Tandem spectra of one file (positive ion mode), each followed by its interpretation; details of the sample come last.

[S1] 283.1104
72.045 , 146 C3H6NO+; 78.037 , 99 C2H8NS+; 102.037 , 213 C4H8NS+; 107.049 , 855 C7H7O+; 108.052 , 103; 114.037 , 73 C5H8NS+; 120.048 , 61 C4H10NOS+; 131.064 , 136 C5H11N2S+; 132.048 , 197 C5H10NOS+; 136.076 , 446 C8H10NO+; 149.074 , 559 C5H13N2OS+; 164.071 , 200 C9H10NO2+; 206.081 , 1000 C11H12NO3+ loss of C2H7NS; 283.109 , 238 precursor
Best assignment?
C13H19N2O3S+; most likely C13H18N2O3S as [M+H]+. No structure assigned. RT = 3.3 min.
Chance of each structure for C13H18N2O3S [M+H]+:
  O=C(CCN=C(O)Cc1ccc(O)cc1)NCCS (in silico) (0.12)
  none of these (0.88)

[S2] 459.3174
58.908 , 58; 70.066 , 106 C4H8N+; 74.060 , 267 C3H8NO+; 84.081 , 121 C5H10N+; 86.097 , 1000 C5H12N+; 130.087 , 64 C6H12NO2+; 132.102 , 93 C6H14NO2+; 187.144 , 153 C9H19N2O2+; 199.181 , 382 C11H23N2O+; 211.039 , 67 C13H7O3+; 215.139 , 93 C10H19N2O3+; 232.070 , 300 C8H12N2O6+•; 233.149 , 329 C10H21N2O4+; 438.001 , 71
Best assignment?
C22H43N4O6+; most likely C22H42N4O6 as [M+H]+. No structure assigned. Class: Polypeptides. RT = 3.3 min

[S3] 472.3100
70.065 , 310 C4H8N+; 84.081 , 70 C5H10N+; 86.096 , 1000 C5H12N+; 86.903 , 62; 91.912 , 110; 104.874 , 62; 183.113 , 102 C9H15N2O2+; 200.140 , 476 C9H18N3O2+; 201.123 , 70 C9H17N2O3+; 204.001 , 68; 213.212 , 61; 228.134 , 145 C10H18N3O3+; 350.068 , 79; 408.097 , 75
What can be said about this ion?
C22H42N5O6+; most likely C22H41N5O6 as [M+H]+. No structure assigned. RT = 3.3 min

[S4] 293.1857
81.070 , 26; 86.096 , 240 C5H12N+; 120.081 , 1000 C8H10N+; 121.085 , 25; 146.118 , 325 C7H16NO2+; 233.165 , 32; 275.198 , 29; 286.808 , 21; 293.183 , 30 precursor
Annotation?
C16H25N2O3+; most likely C16H24N2O3 as [M+H]+. No structure assigned. RT = 3.4 min.
Chance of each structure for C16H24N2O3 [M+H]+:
  COC(=O)C(CC(C)C)NC(=O)C(N)Cc1ccccc1 (0.46)
  COC(=O)C(Cc1ccccc1)NC(=O)C(N)CC(C)C (0.07)
  CCC(C)C(NC(=O)C(N)Cc1ccccc1)C(=O)OC (in silico) (0.03)
  none of these (0.44)

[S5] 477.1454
70.065 , 47 C4H8N+; 72.081 , 112 C4H10N+; 86.096 , 196 C5H12N+; 88.022 , 103 C3H6NS+; 91.054 , 211 C7H7+; 99.055 , 108 C4H7N2O+; 120.081 , 50 C8H10N+; 132.048 , 107 C5H10NOS+; 142.086 , 136 C7H12NO2+; 159.059 , 373 C6H11N2OS+; 175.054 , 60; 184.097 , 169 C9H14NO3+; 261.127 , 302; 379.168 , 1000 C19H27N2O4S+ loss of H3PO4
Identity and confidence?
C19H30N2O8PS+; most likely C19H29N2O8PS as [M+H]+. No structure assigned. Class: Carboxylic acids and derivatives. RT = 3.4 min.
Chance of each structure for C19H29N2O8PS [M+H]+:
  CC(C)(COP(=O)(O)O)C(O)C(=O)NCCC(=O)NCCSC(=O)Cc1ccccc1 (in silico) (0.22)
  none of these (0.78)

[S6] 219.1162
71.049 , 208 C4H7O+; 72.045 , 143 C3H6NO+; 78.037 , 38; 100.076 , 120 C5H10NO+; 102.037 , 138 C4H8NS+; 114.037 , 46 C5H8NS+; 120.081 , 40; 131.064 , 125 C5H11N2S+ loss of C4H8O2; 132.048 , 211 C5H10NOS+ loss of C4H9NO; 142.086 , 1000 C7H12NO2+ loss of C2H7NS; 149.074 , 477 C5H13N2OS+ loss of C4H6O; 176.030 , 42; 185.036 , 38; 219.116 , 106 precursor
Which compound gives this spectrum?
C9H19N2O2S+; most likely C9H18N2O2S as [M+H]+. No structure assigned. Class: Carboxylic acids and derivatives. RT = 3.4 min.
Chance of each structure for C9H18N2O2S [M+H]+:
  CC(C)C(=O)NCCC(=O)NCCS (in silico) (0.16)
  N-[3-oxo-3-(2-sulfanylethylamino)propyl]butanamide, CCCC(=O)NCCC(=O)NCCS (0.08)
  none of these (0.76)

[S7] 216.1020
68.025 , 73; 69.098 , 49; 70.065 , 314 C4H8N+; 83.078 , 54; 91.054 , 650 C7H7+; 117.070 , 67 C9H9+ loss of C4H5NO2; 156.081 , 131 C11H10N+ loss of C2H4O2; 173.084 , 94 C11H11NO+•; 187.145 , 71; 198.092 , 107 C13H12NO+ loss of H2O; 216.102 , 1000 precursor
What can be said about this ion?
The ion is C13H14NO2+. RT = 3.5 min.
Chance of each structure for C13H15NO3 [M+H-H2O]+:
  1-(2-phenylacetyl)pyrrolidine-2-carboxylic acid, O=C(O)C1CCCN1C(=O)Cc1ccccc1 (0.18)
  2-(dimethylaminomethylidene)-3-oxo-4-phenylbutanoic acid, CN(C)C=C(C(=O)O)C(=O)Cc1ccccc1 (0.04)
  none of these (0.78)

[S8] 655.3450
70.066 , 82 C4H8N+; 86.096 , 422 C5H12N+; 91.913 , 122; 101.961 , 68; 120.081 , 1000 C8H10N+; 165.102 , 281 C9H13N2O+; 187.144 , 456 C9H19N2O2+; 212.104 , 67 C9H14N3O3+; 215.140 , 140 C10H19N2O3+; 259.107 , 88; 269.013 , 64; 276.134 , 287 C14H18N3O3+; 359.171 , 90; 537.003 , 75
Best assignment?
C33H47N6O8+; most likely C33H46N6O8 as [M+H]+. No structure assigned. RT = 3.5 min

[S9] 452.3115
83.061 , 56 C4H7N2+; 95.060 , 127 C5H7N2+; 110.071 , 828 C5H8N3+; 112.087 , 52 C5H10N3+; 156.077 , 324 C6H10N3O2+; 406.307 , 225 C23H40N3O3+ loss of CH2O2; 408.320 , 18; 452.312 , 1000 precursor
Which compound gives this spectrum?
C24H42N3O5+; most likely C24H41N3O5 as [M+H]+. No structure assigned. Class: Carboxylic acids and derivatives. RT = 4.0 min.
Chance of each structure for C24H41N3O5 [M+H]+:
  O=C(O)CCCCCCCCCCCCCCCCC(=O)NC(Cc1cnc[nH]1)C(=O)O (in silico) (0.09)
  O=C(CCCCCCCC1OC1CCCCCCCCO)NC(Cc1cnc[nH]1)C(=O)O (in silico) (0.05)
  none of these (0.86)

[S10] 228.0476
86.049 , 47; 97.893 , 45; 142.824 , 53; 159.027 , 294 C10H7S+ loss of C3H3NO; 167.073 , 115 C12H9N+•; 183.068 , 251 C12H9NO+•; 184.076 , 52 C12H10NO+ loss of CS; 194.060 , 282 C13H8NO+ loss of H2S; 195.068 , 336 C13H9NO+•; 200.053 , 230 C12H10NS+ loss of CO; 228.048 , 1000 precursor
Identity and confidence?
The ion is C13H10NOS+. RT = 5.6 min

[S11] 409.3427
84.081 , 1000 C5H10N+; 90.957 , 59; 130.087 , 108 C6H12NO2+; 147.114 , 85; 342.992 , 54; 409.347 , 122 precursor
What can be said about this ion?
C24H45N2O3+; most likely C24H44N2O3 as [M+H]+. No structure assigned. Class: Carboxylic acids and derivatives. RT = 5.9 min

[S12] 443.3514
95.086 , 413 C7H11+; 97.065 , 287 C6H9O+; 107.085 , 238 C8H11+; 109.101 , 292 C8H13+; 119.086 , 263 C9H11+; 121.101 , 386 C9H13+; 133.101 , 367 C10H13+; 147.117 , 327 C11H15+; 149.132 , 262 C11H17+; 175.148 , 278 C13H19+; 177.164 , 1000 C13H21+; 189.164 , 423 C14H21+; 425.341 , 290 C29H45O2+ loss of H2O; 443.353 , 422 precursor
What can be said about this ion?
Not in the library, but it fragments like Soyaspongenol C (CC1(C)C=CC2(C)CCC3(C)C(=CCC4C5(C)CCC(O)C(C)(CO)C5CCC43C)C2C1) offset by +1.9793 = +O -CH2. So [M+H]+ of C29H46O3. The link is tentative. RT = 6.1 min

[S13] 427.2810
53.935 , 28; 57.918 , 27; 75.997 , 30; 95.086 , 47 C7H11+; 115.036 , 157 C3H8NaO3+; 151.937 , 31; 304.020 , 35; 340.219 , 35; 427.283 , 1000 precursor
Best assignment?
The ion is C25H40NaO4+. Another ion of the same compound would help confirm this. RT = 6.3 min

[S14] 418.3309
83.086 , 21; 95.086 , 24; 121.065 , 1000 C8H9O+; 122.069 , 23; 138.091 , 326 C8H12NO+; 400.320 , 58 C26H42NO2+ loss of H2O; 418.334 , 133 precursor
What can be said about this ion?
C26H44NO3+; most likely C26H43NO3 as [M+H]+. No structure assigned. RT = 6.3 min

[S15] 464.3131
67.055 , 33; 70.066 , 44 C4H8N+; 81.070 , 110 C6H9+; 83.086 , 41 C6H11+; 84.081 , 119 C5H10N+; 95.086 , 100 C7H11+; 98.984 , 35; 155.010 , 39; 292.299 , 1000 C20H38N+; 293.300 , 33; 310.310 , 660 C20H40NO+; 390.277 , 29; 446.302 , 261 C23H45NO5P+ loss of H2O; 464.314 , 287 precursor
Which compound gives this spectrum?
C23H47NO6P+; most likely C23H46NO6P as [M+H]+. No structure assigned. Class: Glycerophospholipids. RT = 6.5 min.
Chance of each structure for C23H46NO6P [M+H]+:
  CCCCCC=CCC=CCCCCCCCCNCCOP(=O)(O)OCC(O)CO (in silico) (0.13)
  none of these (0.87)

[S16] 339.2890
55.055 , 268 C4H7+; 57.034 , 203 C3H5O+; 57.070 , 204 C4H9+; 67.054 , 320 C5H7+; 69.070 , 516 C5H9+; 81.070 , 397 C6H9+; 83.086 , 491 C6H11+; 93.070 , 181 C7H9+; 95.086 , 536 C7H11+; 97.101 , 337 C7H13+; 109.101 , 316 C8H13+; 121.101 , 225 C9H13+; 135.117 , 157 C10H15+; 339.290 , 1000 precursor
What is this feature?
The ion is C21H39O3+. RT = 6.5 min

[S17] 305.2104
67.055 , 22; 81.070 , 23; 95.049 , 24; 95.085 , 25; 109.065 , 150 C7H9O+; 123.044 , 1000 C7H7O2+; 137.060 , 21; 149.060 , 37; 163.076 , 63 C10H11O2+; 277.217 , 23; 305.211 , 222 precursor
Which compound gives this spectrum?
Best ion formula, uncertain: C19H29O3+. RT = 6.6 min

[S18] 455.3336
115.037 , 429 C3H8NaO3+; 363.286 , 24 C21H40NaO3+ loss of C3H8O3; 455.334 , 1000 precursor
What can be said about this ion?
The ion is C24H48NaO6+. RT = 7.0 min

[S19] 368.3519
69.070 , 75 C5H9+; 71.086 , 111 C5H11+; 83.085 , 27; 88.112 , 1000 C5H14N+; 95.086 , 33; 97.102 , 23; 109.101 , 23; 350.343 , 118 C23H44NO+ loss of H2O; 368.353 , 278 precursor
What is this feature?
C23H46NO2+; most likely C23H45NO2 as [M+H]+. No structure assigned. RT = 7.2 min

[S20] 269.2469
57.070 , 650 C4H9+; 69.070 , 1000 C5H9+; 81.070 , 683 C6H9+; 83.086 , 959 C6H11+; 95.085 , 682 C7H11+; 97.101 , 724 C7H13+; 107.085 , 535 C8H11+; 109.101 , 571 C8H13+; 121.101 , 600 C9H13+; 135.117 , 808 C10H15+; 149.132 , 620; 163.148 , 517; 219.211 , 703 C16H27+ loss of CH6O2; 237.221 , 673 C16H29O+ loss of CH4O
Identity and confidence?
The ion is C17H33O2+. Class: Fatty Acyls. RT = 7.3 min.
Chance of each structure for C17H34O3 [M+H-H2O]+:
  methyl 7-hydroxyhexadecanoate, CCCCCCCCCC(O)CCCCCC(=O)OC (0.07)
  methyl 10-hydroxyhexadecanoate, CCCCCCC(O)CCCCCCCCC(=O)OC (0.07)
  methyl 8-hydroxyhexadecanoate, CCCCCCCCC(O)CCCCCCC(=O)OC (0.06)
  methyl 6-hydroxyhexadecanoate, CCCCCCCCCCC(O)CCCCC(=O)OC (0.05)
  methyl 9-hydroxyhexadecanoate, CCCCCCCC(O)CCCCCCCC(=O)OC (0.03)
  none of these (0.72)

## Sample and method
Source: Mus musculus
Mass spectrometer: Q Exactive
Time: day 62
Method: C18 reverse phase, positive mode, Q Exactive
Setting: chronic disruption of rhythms
Strain: C57BL/6N
Social defeat: SD
Treatment: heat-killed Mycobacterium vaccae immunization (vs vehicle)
Material: feces
Latitude and longitude as deposited: 40.10 N, 107.25 W
Data set: ONR Primary - Stool
Accession: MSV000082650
